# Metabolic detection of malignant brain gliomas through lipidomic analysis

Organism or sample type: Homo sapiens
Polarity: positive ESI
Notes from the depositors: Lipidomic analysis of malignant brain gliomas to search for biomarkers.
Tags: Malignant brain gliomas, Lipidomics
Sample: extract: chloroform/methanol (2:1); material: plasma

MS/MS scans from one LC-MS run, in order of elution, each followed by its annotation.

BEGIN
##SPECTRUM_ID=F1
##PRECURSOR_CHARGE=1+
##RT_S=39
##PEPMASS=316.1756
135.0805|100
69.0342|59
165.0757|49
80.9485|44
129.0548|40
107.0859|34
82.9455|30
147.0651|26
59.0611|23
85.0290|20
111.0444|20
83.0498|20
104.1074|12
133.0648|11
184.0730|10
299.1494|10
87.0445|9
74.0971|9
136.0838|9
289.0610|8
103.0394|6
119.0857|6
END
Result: Likely formula C15H22O6 ([M+NH4]+, ion C15H26NO6+).
Annotated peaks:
  m/z 299.1494 C15H23O6+ (loss of NH3)
  m/z 165.0757 C6H13O5+
  m/z 147.0651 C6H11O4+
  m/z 135.0805 C9H11O+
  m/z 133.0648 C9H9O+
  m/z 129.0548 C6H9O3+
  m/z 119.0857 C9H11+
  m/z 111.0444 C6H7O2+
  m/z 107.0859 C8H11+
  m/z 103.0394 C4H7O3+
  m/z 87.0445 C4H7O2+
  m/z 85.0290 C4H5O2+
  m/z 83.0498 C5H7O+
  m/z 69.0342 C4H5O+

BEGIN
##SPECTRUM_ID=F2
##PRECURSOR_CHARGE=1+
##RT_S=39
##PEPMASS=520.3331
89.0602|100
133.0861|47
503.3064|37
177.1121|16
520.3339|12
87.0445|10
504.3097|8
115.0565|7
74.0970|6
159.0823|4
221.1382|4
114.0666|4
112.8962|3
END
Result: Composition C22H50NO12+; not identified further.
Annotated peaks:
  m/z 520.3339 precursor
  m/z 503.3064 C22H47O12+ (loss of NH3)
  m/z 177.1121 C8H17O4+
  m/z 133.0861 C6H13O3+
  m/z 89.0602 C4H9O2+
  m/z 87.0445 C4H7O2+

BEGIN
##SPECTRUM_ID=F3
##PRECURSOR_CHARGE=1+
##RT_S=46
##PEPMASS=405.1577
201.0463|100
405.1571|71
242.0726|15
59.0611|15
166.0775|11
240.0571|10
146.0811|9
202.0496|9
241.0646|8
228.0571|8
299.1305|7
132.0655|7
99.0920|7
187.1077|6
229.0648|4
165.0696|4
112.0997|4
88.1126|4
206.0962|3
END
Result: Neutral formula C21H25ClN2O4 ([M+H]+); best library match Cetirizine N-Oxide, SMILES O=C(O)COCC[N+]1([O-])CCN(C(c2ccccc2)c2ccc(Cl)cc2)CC1.
Annotated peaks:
  m/z 405.1571 precursor
  m/z 242.0726 C15H13ClN+
  m/z 241.0646 C12H14ClO3+
  m/z 240.0571 C15H11ClN+
  m/z 229.0648 C11H14ClO3+
  m/z 228.0571 C14H11ClN+
  m/z 187.1077 C8H15N2O3+
  m/z 166.0775 C13H10+•
  m/z 165.0696 C13H9+
  m/z 146.0811 C6H12NO3+
  m/z 132.0655 C5H10NO3+
  m/z 99.0920 C5H11N2+

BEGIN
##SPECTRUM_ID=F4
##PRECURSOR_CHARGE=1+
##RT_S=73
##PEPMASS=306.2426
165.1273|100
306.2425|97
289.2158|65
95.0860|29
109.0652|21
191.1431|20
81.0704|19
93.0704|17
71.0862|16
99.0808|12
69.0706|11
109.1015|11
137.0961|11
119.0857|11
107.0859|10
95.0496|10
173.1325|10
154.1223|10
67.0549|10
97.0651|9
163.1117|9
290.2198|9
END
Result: Best ion formula, uncertain: C19H32NO2+.
Annotated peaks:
  m/z 306.2425 precursor
  m/z 289.2158 C19H29O2+ (loss of NH3)
  m/z 191.1431 C13H19O+
  m/z 173.1325 C13H17+
  m/z 165.1273 C11H17O+
  m/z 163.1117 C11H15O+
  m/z 154.1223 C9H16NO+
  m/z 137.0961 C9H13O+
  m/z 119.0857 C9H11+
  m/z 109.1015 C8H13+
  m/z 109.0652 C7H9O+
  m/z 107.0859 C8H11+
  m/z 99.0808 C6H11O+
  m/z 97.0651 C6H9O+
  m/z 95.0860 C7H11+
  m/z 95.0496 C6H7O+
  m/z 93.0704 C7H9+
  m/z 81.0704 C6H9+
  m/z 71.0862 C5H11+
  m/z 69.0706 C5H9+
  m/z 67.0549 C5H7+

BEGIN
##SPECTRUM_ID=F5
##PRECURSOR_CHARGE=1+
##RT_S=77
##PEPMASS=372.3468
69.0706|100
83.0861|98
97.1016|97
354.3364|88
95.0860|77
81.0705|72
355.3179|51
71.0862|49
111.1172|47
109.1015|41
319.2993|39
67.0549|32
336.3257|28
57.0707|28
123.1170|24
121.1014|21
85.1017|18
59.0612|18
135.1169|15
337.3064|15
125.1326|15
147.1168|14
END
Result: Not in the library, but it fragments like FA 22:1 amide offset by +34.0055 = +H2O2. (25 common, 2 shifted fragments) Formula C22H45NO3, [M+H]+. The link is tentative.
Annotated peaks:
  m/z 135.1169 C10H15+
  m/z 125.1326 C9H17+
  m/z 123.1170 C9H15+
  m/z 121.1014 C9H13+
  m/z 111.1172 C8H15+
  m/z 109.1015 C8H13+
  m/z 97.1016 C7H13+
  m/z 95.0860 C7H11+
  m/z 85.1017 C6H13+
  m/z 83.0861 C6H11+
  m/z 81.0705 C6H9+
  m/z 71.0862 C5H11+
  m/z 69.0706 C5H9+
  m/z 67.0549 C5H7+
  m/z 57.0707 C4H9+

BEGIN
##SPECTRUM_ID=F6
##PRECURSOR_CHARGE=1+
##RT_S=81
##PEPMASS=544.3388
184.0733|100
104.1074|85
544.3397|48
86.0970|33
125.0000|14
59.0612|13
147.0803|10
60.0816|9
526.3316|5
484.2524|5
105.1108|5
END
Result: Composition C28H51NO7P+; not identified further.
Annotated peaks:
  m/z 544.3397 precursor
  m/z 526.3316 C28H49NO6P+ (loss of H2O)
  m/z 147.0803 C10H11O+
  m/z 125.0000 C2H6O4P+
  m/z 104.1074 C5H14NO+
  m/z 86.0970 C5H12N+
  m/z 60.0816 C3H10N+

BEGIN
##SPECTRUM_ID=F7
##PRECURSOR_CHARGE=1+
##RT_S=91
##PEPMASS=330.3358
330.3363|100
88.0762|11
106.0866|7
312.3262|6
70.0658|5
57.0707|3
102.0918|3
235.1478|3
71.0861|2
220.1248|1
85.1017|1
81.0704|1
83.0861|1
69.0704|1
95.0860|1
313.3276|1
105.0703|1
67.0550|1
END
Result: Level 3: related to the [M+H]+ ion of 2,2'-(Tetradecylimino)diethanol, CCCCCCCCCCCCCCN(CCO)CCO, with +C2H4 (+28.0313 Da). (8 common, 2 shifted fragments) Ion C20H44NO2+, neutral C20H43NO2. Suggests C2H4 more (chain two carbons longer, or two methyls). Treat the relationship as a lead only.
Annotated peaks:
  m/z 330.3363 precursor
  m/z 312.3262 C20H42NO+ (loss of H2O)
  m/z 106.0866 C4H12NO2+
  m/z 102.0918 C5H12NO+
  m/z 88.0762 C4H10NO+
  m/z 85.1017 C6H13+
  m/z 83.0861 C6H11+
  m/z 71.0861 C5H11+
  m/z 70.0658 C4H8N+
  m/z 69.0704 C5H9+
  m/z 57.0707 C4H9+

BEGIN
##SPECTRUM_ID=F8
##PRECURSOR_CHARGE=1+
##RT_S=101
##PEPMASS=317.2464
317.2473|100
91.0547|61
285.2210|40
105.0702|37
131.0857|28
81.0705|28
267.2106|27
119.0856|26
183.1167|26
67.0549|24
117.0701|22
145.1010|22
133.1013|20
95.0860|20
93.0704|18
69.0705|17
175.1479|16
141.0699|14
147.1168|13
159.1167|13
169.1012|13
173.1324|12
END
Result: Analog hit: FA 20:4;O | [M+H-H2O]+ | delta +14.0157 | +CH2. (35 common, 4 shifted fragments) That gives C21H33O2+. Suggests one more CH2 (methylated form or homolog). The scaffold is a hypothesis.
Annotated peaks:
  m/z 317.2473 precursor
  m/z 285.2210 C20H29O+ (loss of CH4O)
  m/z 267.2106 C20H27+ (loss of CH6O2)
  m/z 175.1479 C13H19+
  m/z 173.1324 C13H17+
  m/z 169.1012 C13H13+
  m/z 159.1167 C12H15+
  m/z 147.1168 C11H15+
  m/z 145.1010 C11H13+
  m/z 141.0699 C11H9+
  m/z 133.1013 C10H13+
  m/z 131.0857 C10H11+
  m/z 119.0856 C9H11+
  m/z 117.0701 C9H9+
  m/z 105.0702 C8H9+
  m/z 95.0860 C7H11+
  m/z 93.0704 C7H9+
  m/z 91.0547 C7H7+
  m/z 81.0705 C6H9+
  m/z 69.0705 C5H9+
  m/z 67.0549 C5H7+
